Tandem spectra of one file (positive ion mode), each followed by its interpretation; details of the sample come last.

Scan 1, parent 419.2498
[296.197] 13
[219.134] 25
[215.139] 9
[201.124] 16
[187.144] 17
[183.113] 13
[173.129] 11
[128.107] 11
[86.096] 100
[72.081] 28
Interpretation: C18H35N4O7+; most likely C18H34N4O7 as [M+H]+. No structure assigned. Eluted at 1.3 min.
Peak assignments: 296.197 = C15H26N3O3+ | 219.134 = C9H19N2O4+ | 215.139 = C10H19N2O3+ | 201.124 = C9H17N2O3+ | 187.144 = C9H19N2O2+ | 183.113 = C9H15N2O2+ | 173.129 = C8H17N2O2+ | 128.107 = C7H14NO+ | 86.096 = C5H12N+ | 72.081 = C4H10N+

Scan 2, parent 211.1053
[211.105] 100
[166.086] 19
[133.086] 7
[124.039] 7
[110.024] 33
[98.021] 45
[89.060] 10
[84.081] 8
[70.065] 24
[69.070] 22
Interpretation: C8H16N2NaO3+; most likely C8H16N2O3 as [M+Na]+. No structure assigned. Eluted at 0.6 min.
Peak assignments: 211.105 = C8H16N2NaO3+ precursor | 133.086 = C6H13O3+ loss of C2H3N2Na | 124.039 = C6H6NO2+ loss of C2H10NNaO | 110.024 = C5H4NO2+ | 98.021 = C2H5NNaO2+ | 89.060 = C4H9O2+ | 84.081 = C5H10N+ | 70.065 = C4H8N+ | 69.070 = C5H9+

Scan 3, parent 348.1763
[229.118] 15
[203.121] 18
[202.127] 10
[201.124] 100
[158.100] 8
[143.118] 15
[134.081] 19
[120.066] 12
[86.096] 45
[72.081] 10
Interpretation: C14H26N3O7+; most likely C14H25N3O7 as [M+H]+. No structure assigned. Eluted at 0.6 min.
Possible structures for C14H25N3O7 [M+H]+ (probability): Asp-Leu-Thr, CC(C)CC(NC(=O)C(N)CC(=O)O)C(=O)NC(C(=O)O)C(C)O, p=13% | Asp-Ile-Thr, CCC(C)C(NC(=O)C(N)CC(=O)O)C(=O)NC(C(=O)O)C(C)O, p=7% | not listed, p=80%
Peak assignments: 229.118 = C10H17N2O4+ | 201.124 = C9H17N2O3+ | 143.118 = C7H15N2O+ | 134.081 = C5H12NO3+ | 120.066 = C4H10NO3+ | 86.096 = C5H12N+ | 72.081 = C4H10N+

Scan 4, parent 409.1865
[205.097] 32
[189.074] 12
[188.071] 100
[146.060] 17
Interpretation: The ion is C22H25N4O4+. Eluted at 1.1 min.
Possible structures for C11H12N2O2 [2M+H]+ (probability): Tryptophan, NC(Cc1c[nH]c2ccccc12)C(=O)O, p=30% | not listed, p=70%
Peak assignments: 205.097 = C11H13N2O2+ | 188.071 = C11H10NO2+ | 146.060 = C9H8NO+

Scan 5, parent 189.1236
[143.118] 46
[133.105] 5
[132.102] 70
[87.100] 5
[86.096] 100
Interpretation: C8H17N2O3+; most likely C8H16N2O3 as [M+H]+. No structure assigned. Likely class: Carboxylic acids and derivatives. Eluted at 0.6 min.
Possible structures for C8H16N2O3 [M+H]+ (probability): Gly-Ile, CCC(C)C(NC(=O)CN)C(=O)O, p=15% | Gly-Leu, CC(C)CC(NC(=O)CN)C(=O)O, p=12% | not listed, p=73%
Peak assignments: 143.118 = C7H15N2O+ loss of CH2O2 | 132.102 = C6H14NO2+ loss of C2H3NO | 86.096 = C5H12N+

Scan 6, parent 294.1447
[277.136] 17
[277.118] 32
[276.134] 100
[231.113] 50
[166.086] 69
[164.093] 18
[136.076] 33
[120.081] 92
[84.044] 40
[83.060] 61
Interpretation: The ion is C14H20N3O4+. Eluted at 1.0 min.
Peak assignments: 277.118 = C14H17N2O4+ loss of NH3 | 276.134 = C14H18N3O3+ loss of H2O | 231.113 = C13H15N2O2+ loss of CH5NO2 | 166.086 = C9H12NO2+ | 136.076 = C8H10NO+ | 120.081 = C8H10N+ | 84.044 = C4H6NO+ | 83.060 = C4H7N2+

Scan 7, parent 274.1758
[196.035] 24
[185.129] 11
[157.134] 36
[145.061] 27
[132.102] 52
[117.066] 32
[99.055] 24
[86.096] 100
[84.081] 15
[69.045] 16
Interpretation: C12H24N3O4+; most likely C12H23N3O4 as [M+H]+. No structure assigned. Eluted at 0.6 min.
Possible structures for C12H23N3O4 [M+H]+ (probability): Ala-Leu-Ala, CC(C)CC(NC(=O)C(C)N)C(=O)NC(C)C(=O)O, p=17% | Ala-Ile-Ala, CCC(C)C(NC(=O)C(C)N)C(=O)NC(C)C(=O)O, p=10% | Ala-Ala-Ile, CCC(C)C(NC(=O)C(C)NC(=O)C(C)N)C(=O)O, p=7% | Leu-Ala-Ala, CC(C)CC(N)C(=O)NC(C)C(=O)NC(C)C(=O)O, p=4% | not listed, p=62%
Peak assignments: 185.129 = C9H17N2O2+ loss of C3H7NO2 | 157.134 = C8H17N2O+ | 145.061 = C5H9N2O3+ | 132.102 = C6H14NO2+ | 117.066 = C4H9N2O2+ | 99.055 = C4H7N2O+ | 86.096 = C5H12N+ | 84.081 = C5H10N+ | 69.045 = C3H5N2+

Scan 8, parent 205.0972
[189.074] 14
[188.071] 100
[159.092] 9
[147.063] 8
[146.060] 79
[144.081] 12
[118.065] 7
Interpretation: C11H12N2O2, seen as [M+H]+. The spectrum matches Tryptophan, NC(Cc1c[nH]c2ccccc12)C(=O)O (MSI level 2). The isomer O=C(O)CNCc1c[nH]c2ccccc12 fits about as well. Eluted at 1.0 min.
Peak assignments: 188.071 = C11H10NO2+ loss of NH3 | 159.092 = C10H11N2+ loss of CH2O2 | 146.060 = C9H8NO+ loss of C2H5NO | 144.081 = C10H10N+ loss of CH3NO2 | 118.065 = C8H8N+ loss of C3H5NO2

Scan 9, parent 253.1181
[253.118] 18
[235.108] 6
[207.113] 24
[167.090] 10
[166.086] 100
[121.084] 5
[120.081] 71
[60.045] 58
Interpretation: [M+H]+ of Ser-phe (C12H16N2O4); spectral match. NC(CO)C(=O)NC(Cc1ccccc1)C(=O)O. Eluted at 0.9 min.
Peak assignments: 253.118 = C12H17N2O4+ precursor | 235.108 = C12H15N2O3+ loss of H2O | 207.113 = C11H15N2O2+ loss of CH2O2 | 166.086 = C9H12NO2+ loss of C3H5NO2 | 120.081 = C8H10N+ phenylalanine immonium | 60.045 = C2H6NO+

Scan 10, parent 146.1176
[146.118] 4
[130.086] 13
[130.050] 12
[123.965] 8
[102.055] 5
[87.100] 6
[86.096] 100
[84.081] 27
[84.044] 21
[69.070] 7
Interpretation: The ion is C7H16NO2+. Eluted at 0.8 min.
Peak assignments: 146.118 = C7H16NO2+ precursor | 130.086 = C6H12NO2+ loss of CH4 | 102.055 = C4H8NO2+ loss of C3H8 | 86.096 = C5H12N+ loss of C2H4O2 | 84.081 = C5H10N+ loss of C2H6O2 | 84.044 = C4H6NO+ loss of C3H10O | 69.070 = C5H9+ loss of C2H7NO2

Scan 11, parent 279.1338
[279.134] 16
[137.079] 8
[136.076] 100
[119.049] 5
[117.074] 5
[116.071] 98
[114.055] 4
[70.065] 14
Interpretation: [M+H]+ of tyrosyl-proline (C14H18N2O4); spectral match. NC(Cc1ccc(O)cc1)C(=O)N1CCCC1C(=O)O. Eluted at 0.7 min.
Peak assignments: 279.134 = C14H19N2O4+ precursor | 136.076 = C8H10NO+ tyrosine immonium | 119.049 = C8H7O+ | 116.071 = C5H10NO2+ | 114.055 = C5H8NO2+ | 70.065 = C4H8N+ pyrrolinium (proline/pyrrolidine immonium)

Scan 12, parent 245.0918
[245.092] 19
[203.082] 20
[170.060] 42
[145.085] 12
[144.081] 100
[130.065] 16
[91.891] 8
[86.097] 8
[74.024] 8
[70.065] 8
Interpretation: The ion is C13H13N2O3+. Eluted at 1.3 min.
Possible structures for C13H12N2O3 [M+H]+ (probability): 2-[2-(1H-indol-3-yl)-4-oxoazetidin-1-yl]acetic acid, O=C(O)CN1C(=O)CC1c1c[nH]c2ccccc12, p=13% | O=Cn1c2c(c3ccccc31)CC(C(=O)O)NC2, p=9% | not listed, p=78%
Peak assignments: 245.092 = C13H13N2O3+ precursor | 203.082 = C11H11N2O2+ loss of C2H2O | 170.060 = C11H8NO+ loss of C2H5NO2 | 144.081 = C10H10N+ | 130.065 = C9H8N+ | 74.024 = C2H4NO2+ | 70.065 = C4H8N+

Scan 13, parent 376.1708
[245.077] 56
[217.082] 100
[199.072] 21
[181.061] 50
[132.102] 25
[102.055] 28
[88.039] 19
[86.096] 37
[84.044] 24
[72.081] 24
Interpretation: C15H26N3O8+; most likely C15H25N3O8 as [M+H]+. No structure assigned. Eluted at 1.1 min.
Possible structures for C15H25N3O8 [M+H]+ (probability): Asp-Glu-Leu, CC(C)CC(NC(=O)C(CCC(=O)O)NC(=O)C(N)CC(=O)O)C(=O)O, p=10% | Asp-Glu-Ile, CCC(C)C(NC(=O)C(CCC(=O)O)NC(=O)C(N)CC(=O)O)C(=O)O, p=7% | Glu-Asp-Ile, CCC(C)C(NC(=O)C(CC(=O)O)NC(=O)C(N)CCC(=O)O)C(=O)O, p=4% | not listed, p=79%
Peak assignments: 245.077 = C9H13N2O6+ | 217.082 = C8H13N2O5+ | 199.072 = C8H11N2O4+ | 181.061 = C8H9N2O3+ | 132.102 = C6H14NO2+ | 102.055 = C4H8NO2+ | 88.039 = C3H6NO2+ | 86.096 = C5H12N+ | 84.044 = C4H6NO+ | 72.081 = C4H10N+

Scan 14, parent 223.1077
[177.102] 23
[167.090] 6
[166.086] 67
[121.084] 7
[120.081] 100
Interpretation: Neutral formula C11H14N2O3 ([M+H]+); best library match Glycyl-L-phenylalanine, SMILES NCC(=O)NC(Cc1ccccc1)C(=O)O. Eluted at 1.0 min.
Peak assignments: 177.102 = C10H13N2O+ loss of CH2O2 | 166.086 = C9H12NO2+ loss of C2H3NO | 120.081 = C8H10N+ phenylalanine immonium

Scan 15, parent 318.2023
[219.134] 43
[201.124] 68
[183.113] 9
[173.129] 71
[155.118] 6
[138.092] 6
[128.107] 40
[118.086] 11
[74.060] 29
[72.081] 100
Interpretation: C14H28N3O5+; most likely C14H27N3O5 as [M+H]+. No structure assigned. Eluted at 1.4 min.
Possible structures for C14H27N3O5 [M+H]+ (probability): Val-Thr-Val, CC(C)C(N)C(=O)NC(C(=O)NC(C(=O)O)C(C)C)C(C)O, p=49% | not listed, p=51%
Peak assignments: 219.134 = C9H19N2O4+ loss of C5H9NO | 201.124 = C9H17N2O3+ | 183.113 = C9H15N2O2+ | 173.129 = C8H17N2O2+ | 155.118 = C8H15N2O+ | 138.092 = C8H12NO+ | 128.107 = C7H14NO+ | 118.086 = C5H12NO2+ | 74.060 = C3H8NO+ | 72.081 = C4H10N+

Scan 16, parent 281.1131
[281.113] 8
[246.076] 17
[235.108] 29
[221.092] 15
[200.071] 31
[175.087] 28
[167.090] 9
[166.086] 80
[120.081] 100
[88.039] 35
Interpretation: [M+H]+ of Asp-Phe (C13H16N2O5); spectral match. NC(CC(=O)O)C(O)=NC(Cc1ccccc1)C(=O)O. Eluted at 1.1 min.
Peak assignments: 281.113 = C13H17N2O5+ precursor | 246.076 = C13H12NO4+ loss of H2O + NH3 | 235.108 = C12H15N2O3+ loss of CH2O2 | 221.092 = C11H13N2O3+ loss of C2H4O2 | 200.071 = C12H10NO2+ loss of CH7NO3 | 175.087 = C10H11N2O+ | 166.086 = C9H12NO2+ | 120.081 = C8H10N+ phenylalanine immonium | 88.039 = C3H6NO2+

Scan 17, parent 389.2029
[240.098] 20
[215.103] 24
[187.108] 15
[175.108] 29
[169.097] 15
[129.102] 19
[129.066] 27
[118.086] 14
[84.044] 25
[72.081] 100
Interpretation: C16H29N4O7+; most likely C16H28N4O7 as [M+H]+. No structure assigned. Eluted at 1.0 min.
Possible structures for C16H28N4O7 [M+H]+ (probability): CC(C)C(N)C(=O)NC(CC(=O)O)C(=O)NCC(=O)NC(C(=O)O)C(C)C (in silico), p=15% | not listed, p=85%
Peak assignments: 240.098 = C10H14N3O4+ | 215.103 = C9H15N2O4+ | 187.108 = C8H15N2O3+ | 175.108 = C7H15N2O3+ | 169.097 = C8H13N2O2+ | 129.102 = C6H13N2O+ | 129.066 = C5H9N2O2+ | 118.086 = C5H12NO2+ | 84.044 = C4H6NO+ | 72.081 = C4H10N+

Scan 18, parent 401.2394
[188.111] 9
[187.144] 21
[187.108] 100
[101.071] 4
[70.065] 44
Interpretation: C18H33N4O6+; most likely C18H32N4O6 as [M+H]+. No structure assigned. Eluted at 1.4 min.
Possible structures for C18H32N4O6 [M+H]+ (probability): CCC(C)C(NC(=O)C(N)C(C)O)C(=O)N1CCCC1C(=O)NC(C)C(=O)O (in silico), p=8% | CC(C)CC(NC(=O)C(N)C(C)O)C(=O)N1CCCC1C(=O)NC(C)C(=O)O (in silico), p=6% | not listed, p=86%
Peak assignments: 187.144 = C9H19N2O2+ | 187.108 = C8H15N2O3+ | 101.071 = C4H9N2O+ | 70.065 = C4H8N+

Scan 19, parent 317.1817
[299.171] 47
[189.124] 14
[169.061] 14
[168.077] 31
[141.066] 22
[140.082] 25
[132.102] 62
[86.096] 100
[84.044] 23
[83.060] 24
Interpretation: C13H25N4O5+; most likely C13H24N4O5 as [M+H]+. No structure assigned. Eluted at 0.9 min.
Peak assignments: 299.171 = C13H23N4O4+ loss of H2O | 189.124 = C8H17N2O3+ | 169.061 = C7H9N2O3+ | 168.077 = C7H10N3O2+ | 141.066 = C6H9N2O2+ | 140.082 = C6H10N3O+ | 132.102 = C6H14NO2+ | 86.096 = C5H12N+ | 84.044 = C4H6NO+ | 83.060 = C4H7N2+

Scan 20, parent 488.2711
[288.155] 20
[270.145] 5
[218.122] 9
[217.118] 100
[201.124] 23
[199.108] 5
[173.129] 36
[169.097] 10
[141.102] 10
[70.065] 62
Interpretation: C21H38N5O8+; most likely C21H37N5O8 as [M+H]+. No structure assigned. Eluted at 0.6 min.
Peak assignments: 288.155 = C12H22N3O5+ | 270.145 = C12H20N3O4+ | 217.118 = C9H17N2O4+ | 201.124 = C9H17N2O3+ | 199.108 = C9H15N2O3+ | 173.129 = C8H17N2O2+ | 169.097 = C8H13N2O2+ | 141.102 = C7H13N2O+ | 70.065 = C4H8N+

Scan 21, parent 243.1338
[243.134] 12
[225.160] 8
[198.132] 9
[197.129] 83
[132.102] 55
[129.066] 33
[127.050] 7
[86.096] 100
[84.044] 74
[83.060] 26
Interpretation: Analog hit: Pyroglutamylvaline | CC(C)C(NC(=O)C1CCC(=O)N1)C(=O)O | [M+H]+ | delta +14.0157 | +CH2. So [M+H]+ of C11H18N2O4. Probably one more CH2 (methylated form or homolog); the site is not known. The formula is firmer than the structure. Eluted at 0.6 min.
Peak assignments: 243.134 = C11H19N2O4+ precursor | 197.129 = C10H17N2O2+ loss of CH2O2 | 132.102 = C6H14NO2+ | 129.066 = C5H9N2O2+ | 86.096 = C5H12N+ | 84.044 = C4H6NO+

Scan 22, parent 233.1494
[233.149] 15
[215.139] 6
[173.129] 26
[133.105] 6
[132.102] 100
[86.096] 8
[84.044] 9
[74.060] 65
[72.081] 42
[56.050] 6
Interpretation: C10H21N2O4+; most likely C10H20N2O4 as [M+H]+. No structure assigned. Eluted at 0.9 min.
Possible structures for C10H20N2O4 [M+H]+ (probability): COC(=O)C(NC(=O)C(N)C(C)O)C(C)C (in silico), p=23% | not listed, p=77%
Peak assignments: 233.149 = C10H21N2O4+ precursor | 215.139 = C10H19N2O3+ loss of H2O | 173.129 = C8H17N2O2+ loss of C2H4O2 | 132.102 = C6H14NO2+ | 86.096 = C5H12N+ | 84.044 = C4H6NO+ | 74.060 = C3H8NO+ | 72.081 = C4H10N+ | 56.050 = C3H6N+

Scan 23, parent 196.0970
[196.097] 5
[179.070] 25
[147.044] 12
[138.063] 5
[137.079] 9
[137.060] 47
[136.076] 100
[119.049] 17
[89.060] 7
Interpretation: Level 3: C10H13NO3 | [M+H]+ | Tyrosine methyl ester or isomer | COC(=O)C(N)Cc1ccc(O)cc1. Eluted at 0.7 min.
Peak assignments: 196.097 = C10H14NO3+ precursor | 179.070 = C10H11O3+ loss of NH3 | 147.044 = C9H7O2+ loss of CH7NO | 137.060 = C8H9O2+ loss of C2H5NO | 136.076 = C8H10NO+ loss of C2H4O2 | 119.049 = C8H7O+ loss of C2H7NO2

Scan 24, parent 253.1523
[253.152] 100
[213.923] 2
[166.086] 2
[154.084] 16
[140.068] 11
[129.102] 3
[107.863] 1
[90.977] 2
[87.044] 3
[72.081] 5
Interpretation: C11H22N2NaO3+; most likely C11H22N2O3 as [M+Na]+. No structure assigned. Eluted at 1.1 min.
Possible structures for C11H22N2O3 [M+Na]+ (probability): Leucylvaline, CC(C)CC(N)C(=O)NC(C(=O)O)C(C)C, p=6% | Valylleucine, CC(C)CC(NC(=O)C(N)C(C)C)C(=O)O, p=6% | ValylIsoleucine, CCC(C)C(NC(=O)C(N)C(C)C)C(=O)O, p=6% | not listed, p=82%
Peak assignments: 253.152 = C11H22N2NaO3+ precursor | 166.086 = C9H12NO2+ loss of C2H10NNaO | 154.084 = C6H13NNaO2+ loss of C5H9NO | 140.068 = C5H11NNaO2+ | 129.102 = C6H13N2O+ | 87.044 = C4H7O2+ | 72.081 = C4H10N+

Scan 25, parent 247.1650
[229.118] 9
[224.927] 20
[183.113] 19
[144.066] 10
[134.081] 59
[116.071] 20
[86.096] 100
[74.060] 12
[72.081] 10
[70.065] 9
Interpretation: C11H23N2O4+; most likely C11H22N2O4 as [M+H]+. No structure assigned. Likely class: Carboxylic acids and derivatives. Eluted at 1.0 min.
Peak assignments: 183.113 = C9H15N2O2+ loss of C2H8O2 | 144.066 = C6H10NO3+ | 134.081 = C5H12NO3+ | 116.071 = C5H10NO2+ | 86.096 = C5H12N+ | 74.060 = C3H8NO+ | 72.081 = C4H10N+ | 70.065 = C4H8N+

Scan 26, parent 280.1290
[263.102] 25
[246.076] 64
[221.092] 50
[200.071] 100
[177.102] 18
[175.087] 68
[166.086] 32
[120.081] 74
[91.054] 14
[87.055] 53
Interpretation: Putatively asparaginyl-phenylalanine (C13H17N3O4, [M+H]+): NC(=O)CC(N)C(=O)NC(Cc1ccccc1)C(=O)O. Eluted at 0.9 min.
Peak assignments: 263.102 = C13H15N2O4+ loss of NH3 | 221.092 = C11H13N2O3+ loss of C2H5NO | 200.071 = C12H10NO2+ loss of CH8N2O2 | 177.102 = C10H13N2O+ | 175.087 = C10H11N2O+ | 166.086 = C9H12NO2+ | 120.081 = C8H10N+ phenylalanine immonium | 91.054 = C7H7+ benzyl/tropylium | 87.055 = C3H7N2O+

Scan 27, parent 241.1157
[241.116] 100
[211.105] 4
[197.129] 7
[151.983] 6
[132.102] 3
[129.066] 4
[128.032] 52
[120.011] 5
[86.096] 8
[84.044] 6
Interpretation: C9H18N2NaO4+; most likely C9H18N2O4 as [M+Na]+. No structure assigned. Likely class: Carboxylic acids and derivatives. Eluted at 0.6 min.
Peak assignments: 241.116 = C9H18N2NaO4+ precursor | 211.105 = C8H16N2NaO3+ loss of CH2O | 132.102 = C6H14NO2+ | 129.066 = C5H9N2O2+ | 128.032 = C3H7NNaO3+ | 86.096 = C5H12N+ | 84.044 = C4H6NO+

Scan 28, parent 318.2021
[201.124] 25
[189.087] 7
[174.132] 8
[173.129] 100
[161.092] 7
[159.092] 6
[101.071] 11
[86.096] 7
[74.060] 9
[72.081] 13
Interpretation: C14H28N3O5+; most likely C14H27N3O5 as [M+H]+. No structure assigned. Eluted at 0.8 min.
Possible structures for C14H27N3O5 [M+H]+ (probability): Thr-Val-Val, CC(C)C(NC(=O)C(NC(=O)C(N)C(C)O)C(C)C)C(=O)O, p=16% | Ser-Leu-Val, CC(C)CC(NC(=O)C(N)CO)C(=O)NC(C(=O)O)C(C)C, p=3% | not listed, p=81%
Peak assignments: 201.124 = C9H17N2O3+ | 189.087 = C7H13N2O4+ | 173.129 = C8H17N2O2+ | 161.092 = C6H13N2O3+ | 159.092 = C10H11N2+ | 101.071 = C4H9N2O+ | 86.096 = C5H12N+ | 74.060 = C3H8NO+ | 72.081 = C4H10N+

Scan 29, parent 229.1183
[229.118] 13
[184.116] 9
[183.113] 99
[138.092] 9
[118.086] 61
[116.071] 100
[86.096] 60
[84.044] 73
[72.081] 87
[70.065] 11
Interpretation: C10H17N2O4+; most likely C10H16N2O4 as [M+H]+. No structure assigned. Eluted at 1.0 min.
Possible structures for C10H16N2O4 [M+H]+ (probability): Pyroglutamylvaline, CC(C)C(NC(=O)C1CCC(=O)N1)C(=O)O, p=24% | Hydroxyprolyl-Proline, O=C(O)C1CCCN1C(=O)C1CC(O)CN1, p=3% | CC(C)C(N)C(=O)N1C(=O)CCC1C(=O)O, p=3% | not listed, p=70%
Peak assignments: 229.118 = C10H17N2O4+ precursor | 183.113 = C9H15N2O2+ loss of CH2O2 | 138.092 = C8H12NO+ loss of C2H5NO3 | 118.086 = C5H12NO2+ | 116.071 = C5H10NO2+ | 86.096 = C5H12N+ | 84.044 = C4H6NO+ | 72.081 = C4H10N+ | 70.065 = C4H8N+

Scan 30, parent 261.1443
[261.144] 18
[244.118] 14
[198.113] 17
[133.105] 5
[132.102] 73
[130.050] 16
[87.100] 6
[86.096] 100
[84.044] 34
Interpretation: Putatively gamma-Glutamylleucine (C11H20N2O5, [M+H]+): CC(C)CC(NC(=O)CCC(N)C(=O)O)C(=O)O A positional isomer or stereoisomer could give the same spectrum. Eluted at 1.2 min.
Peak assignments: 261.144 = C11H21N2O5+ precursor | 244.118 = C11H18NO5+ loss of NH3 | 198.113 = C10H16NO3+ loss of CH5NO2 | 132.102 = C6H14NO2+ | 130.050 = C5H8NO3+ | 86.096 = C5H12N+ | 84.044 = C4H6NO+

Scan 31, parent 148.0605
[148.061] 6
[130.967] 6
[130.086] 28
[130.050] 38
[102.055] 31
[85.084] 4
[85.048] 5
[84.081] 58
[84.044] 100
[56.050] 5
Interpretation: glutamic acid, NC(CCC(=O)O)C(=O)O; C5H9NO4, [M+H]+. No standard was run. Eluted at 0.7 min.
Possible structures for C5H9NO4 [M+H]+ (probability): glutamic acid, NC(CCC(=O)O)C(=O)O, p=98% | not listed, p=2%
Peak assignments: 148.061 = C5H10NO4+ precursor | 130.050 = C5H8NO3+ loss of H2O | 102.055 = C4H8NO2+ loss of CH2O2 | 84.044 = C4H6NO+ loss of CH2O2 + H2O | 56.050 = C3H6N+ loss of C2H4O4

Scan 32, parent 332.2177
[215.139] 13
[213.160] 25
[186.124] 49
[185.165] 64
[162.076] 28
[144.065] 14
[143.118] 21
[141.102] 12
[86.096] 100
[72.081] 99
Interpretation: C15H30N3O5+; most likely C15H29N3O5 as [M+H]+. No structure assigned. Eluted at 0.8 min.
Possible structures for C15H29N3O5 [M+H]+ (probability): Leu-Val-Thr, CC(C)CC(N)C(=O)NC(C(=O)NC(C(=O)O)C(C)O)C(C)C, p=8% | Ile-Val-Thr, CCC(C)C(N)C(=O)NC(C(=O)NC(C(=O)O)C(C)O)C(C)C, p=3% | not listed, p=89%
Peak assignments: 215.139 = C10H19N2O3+ | 213.160 = C11H21N2O2+ | 186.124 = C8H16N3O2+ | 185.165 = C10H21N2O+ | 162.076 = C6H12NO4+ | 144.065 = C6H10NO3+ | 143.118 = C7H15N2O+ | 141.102 = C7H13N2O+ | 86.096 = C5H12N+ | 72.081 = C4H10N+

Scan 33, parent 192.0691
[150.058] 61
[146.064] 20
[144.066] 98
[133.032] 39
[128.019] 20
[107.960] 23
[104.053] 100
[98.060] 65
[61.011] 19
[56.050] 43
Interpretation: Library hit: N-acetyl-dl-methionine; C7H13NO3S; [M+H]+; CSCCC(N=C(C)O)C(=O)O. Could also be CCCC(=O)NC(CS)C(=O)O. Eluted at 1.2 min.
Peak assignments: 150.058 = C5H12NO2S+ loss of C2H2O | 146.064 = C6H12NOS+ loss of CH2O2 | 144.066 = C6H10NO3+ loss of CH4S | 133.032 = C5H9O2S+ loss of C2H5NO | 104.053 = C4H10NS+ loss of C3H4O3 | 98.060 = C5H8NO+ loss of C2H6O2S | 61.011 = C2H5S+ | 56.050 = C3H6N+

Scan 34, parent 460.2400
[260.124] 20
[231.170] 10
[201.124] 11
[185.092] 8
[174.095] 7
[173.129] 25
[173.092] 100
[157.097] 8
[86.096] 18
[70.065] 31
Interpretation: C19H34N5O8+; most likely C19H33N5O8 as [M+H]+. No structure assigned. Eluted at 0.9 min.
Peak assignments: 260.124 = C10H18N3O5+ | 231.170 = C11H23N2O3+ | 201.124 = C9H17N2O3+ | 185.092 = C8H13N2O3+ | 173.129 = C8H17N2O2+ | 173.092 = C7H13N2O3+ | 157.097 = C7H13N2O2+ | 86.096 = C5H12N+ | 70.065 = C4H8N+

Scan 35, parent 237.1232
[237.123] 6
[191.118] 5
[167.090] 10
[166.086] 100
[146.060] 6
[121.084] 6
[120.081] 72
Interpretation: C12H17N2O3+; most likely C12H16N2O3 as [M+H]+. No structure assigned. Eluted at 1.0 min.
Possible structures for C12H16N2O3 [M+H]+ (probability): Ala-phe, CC(N)C(=O)NC(Cc1ccccc1)C(=O)O, p=30% | not listed, p=70%
Peak assignments: 237.123 = C12H17N2O3+ precursor | 191.118 = C11H15N2O+ loss of CH2O2 | 166.086 = C9H12NO2+ loss of C3H5NO | 146.060 = C9H8NO+ loss of C3H9NO2 | 120.081 = C8H10N+

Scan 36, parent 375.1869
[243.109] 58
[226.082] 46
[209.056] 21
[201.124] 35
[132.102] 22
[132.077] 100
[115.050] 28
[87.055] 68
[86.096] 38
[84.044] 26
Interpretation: Best ion formula, uncertain: C15H27N4O7+. Eluted at 0.9 min.
Possible structures for C15H26N4O7 [M+H]+ (probability): Gln-Asp-Ile, CCC(C)C(NC(=O)C(CC(=O)O)NC(=O)C(N)CCC(N)=O)C(=O)O, p=7% | Asp-Gln-Ile, CCC(C)C(NC(=O)C(CCC(N)=O)NC(=O)C(N)CC(=O)O)C(=O)O, p=5% | Asp-Gln-Leu, CC(C)CC(NC(=O)C(CCC(N)=O)NC(=O)C(N)CC(=O)O)C(=O)O, p=4% | not listed, p=84%
Peak assignments: 243.109 = C9H15N4O4+ | 226.082 = C9H12N3O4+ | 201.124 = C9H17N2O3+ | 132.102 = C6H14NO2+ | 132.077 = C4H10N3O2+ | 115.050 = C4H7N2O2+ | 87.055 = C3H7N2O+ | 86.096 = C5H12N+ | 84.044 = C4H6NO+

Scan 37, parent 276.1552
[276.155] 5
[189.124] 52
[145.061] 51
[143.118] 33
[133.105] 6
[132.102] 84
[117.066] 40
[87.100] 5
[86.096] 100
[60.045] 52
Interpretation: The ion is C11H22N3O5+. Eluted at 0.8 min.
Peak assignments: 276.155 = C11H22N3O5+ precursor | 189.124 = C8H17N2O3+ loss of C3H5NO2 | 145.061 = C5H9N2O3+ | 143.118 = C7H15N2O+ | 132.102 = C6H14NO2+ | 117.066 = C4H9N2O2+ | 86.096 = C5H12N+ | 60.045 = C2H6NO+

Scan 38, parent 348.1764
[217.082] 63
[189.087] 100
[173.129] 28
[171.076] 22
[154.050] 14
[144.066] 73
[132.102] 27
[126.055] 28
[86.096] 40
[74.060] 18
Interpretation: C14H26N3O7+; most likely C14H25N3O7 as [M+H]+. No structure assigned. Eluted at 1.0 min.
Possible structures for C14H25N3O7 [M+H]+ (probability): Asp-Thr-Leu, CC(C)CC(NC(=O)C(NC(=O)C(N)CC(=O)O)C(C)O)C(=O)O, p=10% | Asp-Thr-Ile, CCC(C)C(NC(=O)C(NC(=O)C(N)CC(=O)O)C(C)O)C(=O)O, p=8% | not listed, p=82%
Peak assignments: 217.082 = C8H13N2O5+ | 189.087 = C7H13N2O4+ | 173.129 = C8H17N2O2+ | 171.076 = C7H11N2O3+ | 154.050 = C7H8NO3+ | 144.066 = C6H10NO3+ | 132.102 = C6H14NO2+ | 126.055 = C6H8NO2+ | 86.096 = C5H12N+ | 74.060 = C3H8NO+

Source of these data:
Source: Homo sapiens
Acquired on: Q Exactive
Preparation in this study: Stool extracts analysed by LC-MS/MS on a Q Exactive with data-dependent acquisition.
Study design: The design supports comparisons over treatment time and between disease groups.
Run details: material: feces; clinical group: Crohn's disease; time: week 0
Study: Untargeted Metabolomics Samples UCSD
